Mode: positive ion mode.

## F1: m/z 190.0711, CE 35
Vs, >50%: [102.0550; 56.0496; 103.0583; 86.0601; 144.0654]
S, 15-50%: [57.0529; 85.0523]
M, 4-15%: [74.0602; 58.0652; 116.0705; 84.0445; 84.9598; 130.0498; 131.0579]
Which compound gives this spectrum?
Ion formula C7H12NO5+; adduct and structure open. Elutes at 8.8 min.
Annotated peaks: 144.0654: C6H10NO3+ (CH2O2 lost); 130.0498: C5H8NO3+ (C2H4O2 lost); 116.0705: C5H10NO2+ (C2H2O3 lost); 102.0550: C4H8NO2+ (C3H4O3 lost); 86.0601: C4H8NO+; 84.0445: C4H6NO+; 74.0602: C3H8NO+; 58.0652: C3H8N+; 56.0496: C3H6N+

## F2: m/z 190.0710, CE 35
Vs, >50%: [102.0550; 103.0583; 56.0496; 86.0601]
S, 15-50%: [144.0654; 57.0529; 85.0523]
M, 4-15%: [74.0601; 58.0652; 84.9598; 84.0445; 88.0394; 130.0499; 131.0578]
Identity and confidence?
Ion formula C7H12NO5+; adduct and structure open. Elutes at 8.9 min.
Annotated peaks: 144.0654: C6H10NO3+ (CH2O2 lost); 130.0499: C5H8NO3+ (C2H4O2 lost); 102.0550: C4H8NO2+ (C3H4O3 lost); 88.0394: C3H6NO2+; 86.0601: C4H8NO+; 84.0445: C4H6NO+; 74.0601: C3H8NO+; 58.0652: C3H8N+; 56.0496: C3H6N+

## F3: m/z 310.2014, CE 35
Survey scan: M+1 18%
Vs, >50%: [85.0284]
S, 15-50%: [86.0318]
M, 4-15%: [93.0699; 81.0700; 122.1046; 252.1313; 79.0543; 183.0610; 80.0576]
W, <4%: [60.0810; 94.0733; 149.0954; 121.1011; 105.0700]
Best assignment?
Ion formula C17H28NO4+; adduct and structure open. Class: Fatty Acyls. Elutes at 8.9 min.
Annotated peaks: 93.0699: C7H9+; 85.0284: C4H5O2+; 81.0700: C6H9+; 79.0543: C6H7+

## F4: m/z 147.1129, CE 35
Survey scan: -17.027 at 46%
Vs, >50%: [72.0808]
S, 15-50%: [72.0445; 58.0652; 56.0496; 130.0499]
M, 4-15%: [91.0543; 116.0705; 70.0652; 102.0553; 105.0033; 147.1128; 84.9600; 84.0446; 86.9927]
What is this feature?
Ion formula C6H15N2O2+; adduct and structure open. Elutes at 8.9 min.
Annotated peaks: 147.1128: C6H15N2O2+ precursor; 116.0705: C5H10NO2+ (CH5N lost); 102.0553: C4H8NO2+ (C2H7N lost); 84.0446: C4H6NO+ (C2H9NO lost); 72.0808: C4H10N+ (C2H5NO2 lost); 72.0445: C3H6NO+ (C3H9NO lost); 70.0652: C4H8N+ (C2H7NO2 lost); 58.0652: C3H8N+ (C3H7NO2 lost); 56.0496: C3H6N+ (C3H9NO2 lost)

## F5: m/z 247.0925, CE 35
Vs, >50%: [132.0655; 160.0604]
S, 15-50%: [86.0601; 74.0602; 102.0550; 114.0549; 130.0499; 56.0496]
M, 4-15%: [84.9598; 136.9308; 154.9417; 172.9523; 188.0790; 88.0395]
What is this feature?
Ion formula C9H15N2O6+; adduct and structure open. Class: Carboxylic acids and derivatives. Elutes at 8.9 min.
Ranked candidates: O=C(O)CN(CO)CCN(CC(=O)O)CC(=O)O as [M+H-H2O]+ 0.24; C=[N+](CCN(CC(=O)O)CC(=O)O)CC(=O)O as [M]+ 0.09; O=C(O)CN(CCN1COC(=O)C1)CC(=O)O as [M+H]+ (in silico) 0.03; something else 0.64
Annotated peaks: 160.0604: C6H10NO4+ (C3H5NO2 lost); 132.0655: C5H10NO3+; 130.0499: C5H8NO3+; 114.0549: C5H8NO2+; 102.0550: C4H8NO2+; 88.0395: C3H6NO2+; 86.0601: C4H8NO+; 74.0602: C3H8NO+; 56.0496: C3H6N+

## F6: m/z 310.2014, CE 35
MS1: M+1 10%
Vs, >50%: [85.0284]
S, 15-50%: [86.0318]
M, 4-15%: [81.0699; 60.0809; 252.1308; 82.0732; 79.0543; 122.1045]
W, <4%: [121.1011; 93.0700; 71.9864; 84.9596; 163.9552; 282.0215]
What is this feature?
Ion formula C17H28NO4+; adduct and structure open. Class: Fatty Acyls. Elutes at 8.9 min.
Annotated peaks: 85.0284: C4H5O2+; 81.0699: C6H9+; 79.0543: C6H7+; 60.0809: C3H10N+

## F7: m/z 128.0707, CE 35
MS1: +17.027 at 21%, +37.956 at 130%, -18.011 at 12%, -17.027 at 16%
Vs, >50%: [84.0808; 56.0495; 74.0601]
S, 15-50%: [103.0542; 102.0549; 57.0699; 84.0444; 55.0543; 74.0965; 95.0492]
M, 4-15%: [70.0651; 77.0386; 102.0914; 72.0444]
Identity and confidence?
Ion formula C6H10NO2+; adduct and structure open. Elutes at 8.9 min.
Annotated peaks: 102.0549: C4H8NO2+ (C2H2 lost); 84.0808: C5H10N+ (CO2 lost); 84.0444: C4H6NO+ (C2H4O lost); 74.0601: C3H8NO+ (C3H2O lost); 72.0444: C3H6NO+ (C3H4O lost); 70.0651: C4H8N+ (C2H2O2 lost); 57.0699: C4H9+ (C2HNO2 lost); 56.0495: C3H6N+ (C3H4O2 lost); 55.0543: C4H7+ (C2H3NO2 lost)

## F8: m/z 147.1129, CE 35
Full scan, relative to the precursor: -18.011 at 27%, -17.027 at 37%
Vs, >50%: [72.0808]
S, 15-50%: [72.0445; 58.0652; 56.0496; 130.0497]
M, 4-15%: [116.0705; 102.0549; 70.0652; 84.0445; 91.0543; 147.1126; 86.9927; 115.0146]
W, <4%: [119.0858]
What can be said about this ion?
Ion formula C6H15N2O2+; adduct and structure open. Elutes at 8.9 min.
Annotated peaks: 147.1126: C6H15N2O2+ precursor; 116.0705: C5H10NO2+ (CH5N lost); 102.0549: C4H8NO2+ (C2H7N lost); 84.0445: C4H6NO+ (C2H9NO lost); 72.0808: C4H10N+ (C2H5NO2 lost); 72.0445: C3H6NO+ (C3H9NO lost); 70.0652: C4H8N+ (C2H7NO2 lost); 58.0652: C3H8N+ (C3H7NO2 lost); 56.0496: C3H6N+ (C3H9NO2 lost)

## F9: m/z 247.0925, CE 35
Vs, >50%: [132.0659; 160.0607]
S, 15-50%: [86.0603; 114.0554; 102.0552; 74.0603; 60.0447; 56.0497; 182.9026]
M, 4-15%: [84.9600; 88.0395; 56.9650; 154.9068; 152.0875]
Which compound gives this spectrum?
Ion formula C9H15N2O6+; adduct and structure open. Class: Carboxylic acids and derivatives. Elutes at 8.9 min.
Ranked candidates: O=C(O)CN(CO)CCN(CC(=O)O)CC(=O)O as [M+H-H2O]+ 0.17; C=[N+](CCN(CC(=O)O)CC(=O)O)CC(=O)O as [M]+ 0.06; something else 0.77
Annotated peaks: 160.0607: C6H10NO4+ (C3H5NO2 lost); 132.0659: C5H10NO3+; 114.0554: C5H8NO2+; 102.0552: C4H8NO2+; 88.0395: C3H6NO2+; 86.0603: C4H8NO+; 74.0603: C3H8NO+; 60.0447: C2H6NO+; 56.0497: C3H6N+

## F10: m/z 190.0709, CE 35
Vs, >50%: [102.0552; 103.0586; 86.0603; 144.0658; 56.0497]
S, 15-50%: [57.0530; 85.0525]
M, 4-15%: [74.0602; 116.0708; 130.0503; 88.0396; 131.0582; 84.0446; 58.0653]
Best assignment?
Ion formula C7H12NO5+; adduct and structure open. Elutes at 9.0 min.
Annotated peaks: 144.0658: C6H10NO3+ (CH2O2 lost); 130.0503: C5H8NO3+ (C2H4O2 lost); 116.0708: C5H10NO2+ (C2H2O3 lost); 102.0552: C4H8NO2+ (C3H4O3 lost); 88.0396: C3H6NO2+; 86.0603: C4H8NO+; 84.0446: C4H6NO+; 74.0602: C3H8NO+; 58.0653: C3H8N+; 56.0497: C3H6N+

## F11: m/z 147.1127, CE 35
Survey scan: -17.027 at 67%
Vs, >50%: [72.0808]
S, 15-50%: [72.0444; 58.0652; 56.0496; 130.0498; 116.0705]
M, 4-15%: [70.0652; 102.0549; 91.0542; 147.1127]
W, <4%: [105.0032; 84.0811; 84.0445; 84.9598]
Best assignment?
Ion formula C6H15N2O2+; adduct and structure open. Elutes at 9.0 min.
Annotated peaks: 147.1127: C6H15N2O2+ precursor; 116.0705: C5H10NO2+ (CH5N lost); 102.0549: C4H8NO2+ (C2H7N lost); 72.0808: C4H10N+ (C2H5NO2 lost); 72.0444: C3H6NO+ (C3H9NO lost); 70.0652: C4H8N+ (C2H7NO2 lost); 58.0652: C3H8N+ (C3H7NO2 lost); 56.0496: C3H6N+ (C3H9NO2 lost)

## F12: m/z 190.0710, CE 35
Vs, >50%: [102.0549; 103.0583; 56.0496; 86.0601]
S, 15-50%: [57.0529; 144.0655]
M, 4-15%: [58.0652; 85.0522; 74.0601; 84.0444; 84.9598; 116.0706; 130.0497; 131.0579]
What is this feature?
Ion formula C7H12NO5+; adduct and structure open. Elutes at 9.0 min.
Annotated peaks: 144.0655: C6H10NO3+ (CH2O2 lost); 130.0497: C5H8NO3+ (C2H4O2 lost); 116.0706: C5H10NO2+ (C2H2O3 lost); 102.0549: C4H8NO2+ (C3H4O3 lost); 86.0601: C4H8NO+; 84.0444: C4H6NO+; 74.0601: C3H8NO+; 58.0652: C3H8N+; 56.0496: C3H6N+

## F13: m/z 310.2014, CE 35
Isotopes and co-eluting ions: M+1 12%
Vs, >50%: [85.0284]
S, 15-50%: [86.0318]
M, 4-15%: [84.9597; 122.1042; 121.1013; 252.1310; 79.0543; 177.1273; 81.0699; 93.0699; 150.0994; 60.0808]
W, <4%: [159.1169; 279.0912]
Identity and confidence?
Ion formula C17H28NO4+; adduct and structure open. Class: Fatty Acyls. Elutes at 9.0 min.
Annotated peaks: 177.1273: C12H17O+; 121.1013: C9H13+; 93.0699: C7H9+; 85.0284: C4H5O2+; 81.0699: C6H9+; 79.0543: C6H7+; 60.0808: C3H10N+

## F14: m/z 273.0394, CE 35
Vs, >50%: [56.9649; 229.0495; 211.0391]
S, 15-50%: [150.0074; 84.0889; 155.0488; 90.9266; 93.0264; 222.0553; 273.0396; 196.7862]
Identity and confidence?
Unknown. Elutes at 9.0 min.

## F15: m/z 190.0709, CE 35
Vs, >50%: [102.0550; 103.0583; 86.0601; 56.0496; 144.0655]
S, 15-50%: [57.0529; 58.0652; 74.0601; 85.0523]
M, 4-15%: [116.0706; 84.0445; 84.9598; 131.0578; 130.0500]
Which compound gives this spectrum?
Ion formula C7H12NO5+; adduct and structure open. Elutes at 9.1 min.
Annotated peaks: 144.0655: C6H10NO3+ (CH2O2 lost); 130.0500: C5H8NO3+ (C2H4O2 lost); 116.0706: C5H10NO2+ (C2H2O3 lost); 102.0550: C4H8NO2+ (C3H4O3 lost); 86.0601: C4H8NO+; 84.0445: C4H6NO+; 74.0601: C3H8NO+; 58.0652: C3H8N+; 56.0496: C3H6N+

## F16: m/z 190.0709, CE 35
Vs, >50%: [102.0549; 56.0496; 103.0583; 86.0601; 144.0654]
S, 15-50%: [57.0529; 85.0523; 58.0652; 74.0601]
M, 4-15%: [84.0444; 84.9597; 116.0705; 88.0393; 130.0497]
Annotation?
Ion formula C7H12NO5+; adduct and structure open. Elutes at 9.1 min.
Annotated peaks: 144.0654: C6H10NO3+ (CH2O2 lost); 130.0497: C5H8NO3+ (C2H4O2 lost); 116.0705: C5H10NO2+ (C2H2O3 lost); 102.0549: C4H8NO2+ (C3H4O3 lost); 88.0393: C3H6NO2+; 86.0601: C4H8NO+; 84.0444: C4H6NO+; 74.0601: C3H8NO+; 58.0652: C3H8N+; 56.0496: C3H6N+

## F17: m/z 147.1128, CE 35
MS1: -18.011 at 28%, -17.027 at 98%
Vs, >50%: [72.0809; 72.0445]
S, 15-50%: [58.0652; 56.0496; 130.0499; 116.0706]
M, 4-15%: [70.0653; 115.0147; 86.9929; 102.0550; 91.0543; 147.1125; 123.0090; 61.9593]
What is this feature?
Ion formula C6H15N2O2+; adduct and structure open. Elutes at 9.1 min.
Annotated peaks: 147.1125: C6H15N2O2+ precursor; 116.0706: C5H10NO2+ (CH5N lost); 102.0550: C4H8NO2+ (C2H7N lost); 72.0809: C4H10N+ (C2H5NO2 lost); 72.0445: C3H6NO+ (C3H9NO lost); 70.0653: C4H8N+ (C2H7NO2 lost); 58.0652: C3H8N+ (C3H7NO2 lost); 56.0496: C3H6N+ (C3H9NO2 lost)

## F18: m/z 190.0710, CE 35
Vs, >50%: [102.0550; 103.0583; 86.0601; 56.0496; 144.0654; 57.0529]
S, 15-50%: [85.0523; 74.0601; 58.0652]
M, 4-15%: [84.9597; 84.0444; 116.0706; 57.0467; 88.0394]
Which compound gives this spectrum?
Ion formula C7H12NO5+; adduct and structure open. Elutes at 9.2 min.
Annotated peaks: 144.0654: C6H10NO3+ (CH2O2 lost); 116.0706: C5H10NO2+ (C2H2O3 lost); 102.0550: C4H8NO2+ (C3H4O3 lost); 88.0394: C3H6NO2+; 86.0601: C4H8NO+; 84.0444: C4H6NO+; 74.0601: C3H8NO+; 58.0652: C3H8N+; 56.0496: C3H6N+

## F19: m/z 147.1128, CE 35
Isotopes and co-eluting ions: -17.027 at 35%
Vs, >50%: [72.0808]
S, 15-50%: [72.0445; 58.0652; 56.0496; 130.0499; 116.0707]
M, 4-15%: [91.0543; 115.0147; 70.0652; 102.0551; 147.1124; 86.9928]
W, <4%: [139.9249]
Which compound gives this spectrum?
Ion formula C6H15N2O2+; adduct and structure open. Elutes at 9.2 min.
Annotated peaks: 147.1124: C6H15N2O2+ precursor; 116.0707: C5H10NO2+ (CH5N lost); 102.0551: C4H8NO2+ (C2H7N lost); 72.0808: C4H10N+ (C2H5NO2 lost); 72.0445: C3H6NO+ (C3H9NO lost); 70.0652: C4H8N+ (C2H7NO2 lost); 58.0652: C3H8N+ (C3H7NO2 lost); 56.0496: C3H6N+ (C3H9NO2 lost)

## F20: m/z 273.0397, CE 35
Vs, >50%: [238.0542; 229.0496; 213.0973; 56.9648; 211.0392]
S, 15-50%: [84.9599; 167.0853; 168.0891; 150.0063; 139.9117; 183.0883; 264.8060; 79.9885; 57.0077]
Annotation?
No annotation. Elutes at 9.2 min.

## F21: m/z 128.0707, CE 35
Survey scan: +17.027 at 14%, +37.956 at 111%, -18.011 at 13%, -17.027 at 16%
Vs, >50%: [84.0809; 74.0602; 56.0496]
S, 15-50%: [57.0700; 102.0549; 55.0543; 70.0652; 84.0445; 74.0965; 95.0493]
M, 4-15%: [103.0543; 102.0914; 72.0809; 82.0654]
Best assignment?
Ion formula C6H10NO2+; adduct and structure open. Elutes at 9.3 min.
Annotated peaks: 102.0549: C4H8NO2+ (C2H2 lost); 84.0809: C5H10N+ (CO2 lost); 84.0445: C4H6NO+ (C2H4O lost); 82.0654: C5H8N+ (CH2O2 lost); 74.0602: C3H8NO+ (C3H2O lost); 72.0809: C4H10N+ (C2O2 lost); 70.0652: C4H8N+ (C2H2O2 lost); 57.0700: C4H9+ (C2HNO2 lost); 56.0496: C3H6N+ (C3H4O2 lost); 55.0543: C4H7+ (C2H3NO2 lost)

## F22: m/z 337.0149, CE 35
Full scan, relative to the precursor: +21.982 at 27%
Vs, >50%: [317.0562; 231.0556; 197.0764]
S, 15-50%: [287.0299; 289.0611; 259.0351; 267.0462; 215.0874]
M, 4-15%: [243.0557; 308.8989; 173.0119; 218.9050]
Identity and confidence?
No confident match or formula. Elutes at 9.3 min.

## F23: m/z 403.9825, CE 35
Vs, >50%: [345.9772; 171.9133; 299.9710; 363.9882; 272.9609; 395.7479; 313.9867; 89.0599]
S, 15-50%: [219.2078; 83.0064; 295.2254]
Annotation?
Unknown. Elutes at 9.3 min.

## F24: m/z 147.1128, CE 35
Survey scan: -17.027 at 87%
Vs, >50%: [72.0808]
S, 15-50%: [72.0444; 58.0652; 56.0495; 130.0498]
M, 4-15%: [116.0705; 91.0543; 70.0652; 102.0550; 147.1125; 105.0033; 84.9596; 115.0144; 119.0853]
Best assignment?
Ion formula C6H15N2O2+; adduct and structure open. Elutes at 9.3 min.
Annotated peaks: 147.1125: C6H15N2O2+ precursor; 116.0705: C5H10NO2+ (CH5N lost); 102.0550: C4H8NO2+ (C2H7N lost); 72.0808: C4H10N+ (C2H5NO2 lost); 72.0444: C3H6NO+ (C3H9NO lost); 70.0652: C4H8N+ (C2H7NO2 lost); 58.0652: C3H8N+ (C3H7NO2 lost); 56.0495: C3H6N+ (C3H9NO2 lost)

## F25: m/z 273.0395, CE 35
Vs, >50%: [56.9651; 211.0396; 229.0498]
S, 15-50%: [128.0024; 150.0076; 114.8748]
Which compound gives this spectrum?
No confident match or formula. Elutes at 9.4 min.

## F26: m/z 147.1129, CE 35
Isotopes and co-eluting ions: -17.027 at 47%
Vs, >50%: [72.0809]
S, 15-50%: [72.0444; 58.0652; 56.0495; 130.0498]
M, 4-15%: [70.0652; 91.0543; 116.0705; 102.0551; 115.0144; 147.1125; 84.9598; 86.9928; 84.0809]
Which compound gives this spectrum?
Ion formula C6H15N2O2+; adduct and structure open. Elutes at 9.4 min.
Annotated peaks: 147.1125: C6H15N2O2+ precursor; 116.0705: C5H10NO2+ (CH5N lost); 102.0551: C4H8NO2+ (C2H7N lost); 84.0809: C5H10N+ (CH5NO2 lost); 72.0809: C4H10N+ (C2H5NO2 lost); 72.0444: C3H6NO+ (C3H9NO lost); 70.0652: C4H8N+ (C2H7NO2 lost); 58.0652: C3H8N+ (C3H7NO2 lost); 56.0495: C3H6N+ (C3H9NO2 lost)

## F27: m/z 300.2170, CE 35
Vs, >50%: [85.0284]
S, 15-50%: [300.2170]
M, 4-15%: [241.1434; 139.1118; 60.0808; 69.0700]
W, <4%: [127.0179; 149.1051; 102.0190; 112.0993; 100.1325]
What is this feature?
acylcarnitine; CAR 9:1; C16H29NO4; [M+H]+. Elutes at 9.5 min.
Annotated peaks: 300.2170: C16H30NO4+ precursor; 241.1434: C13H21O4+ (C3H9N lost); 139.1118: C9H15O+; 85.0284: C4H5O2+; 69.0700: C5H9+; 60.0808: C3H10N+

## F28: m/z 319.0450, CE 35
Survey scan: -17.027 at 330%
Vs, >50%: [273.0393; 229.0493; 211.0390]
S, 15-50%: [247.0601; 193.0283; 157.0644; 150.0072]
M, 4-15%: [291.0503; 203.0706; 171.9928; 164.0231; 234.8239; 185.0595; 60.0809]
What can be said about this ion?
Ion formula C15H11O8+; adduct and structure open. Elutes at 9.5 min.
Annotated peaks: 291.0503: C14H11O7+ (CO lost); 273.0393: C14H9O6+ (CH2O2 lost); 247.0601: C13H11O5+ (C2O3 lost); 229.0493: C13H9O4+ (C2H2O4 lost); 211.0390: C13H7O3+; 203.0706: C12H11O3+; 185.0595: C12H9O2+; 157.0644: C11H9O+

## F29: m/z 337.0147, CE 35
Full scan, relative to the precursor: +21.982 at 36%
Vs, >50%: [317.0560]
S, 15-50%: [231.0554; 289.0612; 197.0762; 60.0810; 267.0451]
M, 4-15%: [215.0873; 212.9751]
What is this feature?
Unknown. Elutes at 9.5 min.

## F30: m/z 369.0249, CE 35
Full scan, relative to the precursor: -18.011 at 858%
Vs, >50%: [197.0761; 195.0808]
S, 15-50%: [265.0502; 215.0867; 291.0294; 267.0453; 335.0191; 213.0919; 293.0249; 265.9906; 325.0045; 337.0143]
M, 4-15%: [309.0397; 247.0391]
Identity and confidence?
Unassigned. Elutes at 9.5 min.

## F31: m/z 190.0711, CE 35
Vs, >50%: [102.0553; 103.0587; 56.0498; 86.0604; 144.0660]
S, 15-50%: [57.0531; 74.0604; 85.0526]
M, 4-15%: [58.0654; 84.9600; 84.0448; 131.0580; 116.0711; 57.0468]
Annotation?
Ion formula C7H12NO5+; adduct and structure open. Elutes at 9.5 min.
Annotated peaks: 144.0660: C6H10NO3+ (CH2O2 lost); 116.0711: C5H10NO2+ (C2H2O3 lost); 102.0553: C4H8NO2+ (C3H4O3 lost); 86.0604: C4H8NO+; 84.0448: C4H6NO+; 74.0604: C3H8NO+; 58.0654: C3H8N+; 56.0498: C3H6N+

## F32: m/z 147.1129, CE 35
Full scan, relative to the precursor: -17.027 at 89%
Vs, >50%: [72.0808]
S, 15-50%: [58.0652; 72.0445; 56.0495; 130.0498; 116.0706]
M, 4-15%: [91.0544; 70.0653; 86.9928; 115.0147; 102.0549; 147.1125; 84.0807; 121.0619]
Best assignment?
Ion formula C6H15N2O2+; adduct and structure open. Elutes at 9.5 min.
Annotated peaks: 147.1125: C6H15N2O2+ precursor; 116.0706: C5H10NO2+ (CH5N lost); 102.0549: C4H8NO2+ (C2H7N lost); 84.0807: C5H10N+ (CH5NO2 lost); 72.0808: C4H10N+ (C2H5NO2 lost); 72.0445: C3H6NO+ (C3H9NO lost); 70.0653: C4H8N+ (C2H7NO2 lost); 58.0652: C3H8N+ (C3H7NO2 lost); 56.0495: C3H6N+ (C3H9NO2 lost)

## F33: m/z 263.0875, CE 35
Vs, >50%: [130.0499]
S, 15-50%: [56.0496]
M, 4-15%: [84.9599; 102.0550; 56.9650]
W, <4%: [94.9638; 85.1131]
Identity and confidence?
Likely formula C9H14N2O7 ([M+H]+, ion C9H15N2O7+). Class: Carboxylic acids and derivatives. Elutes at 9.5 min.
Ranked candidates for C9H14N2O7 [M+H]+: O=CN(CCN(CC(=O)O)CC(=O)O)CC(=O)O (in silico) 0.21; something else 0.79
Annotated peaks: 130.0499: C5H8NO3+; 102.0550: C4H8NO2+; 56.0496: C3H6N+

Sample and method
Instrument: Thermo Orbitrap ID-X tribrid
Run type: pooled QC
Run details: chromatography: Reversed phase; Thermo Accucore C18 (100 2.1mm, 2.6um); material: Blood (plasma)
Title: Metabolomics of COVID patients
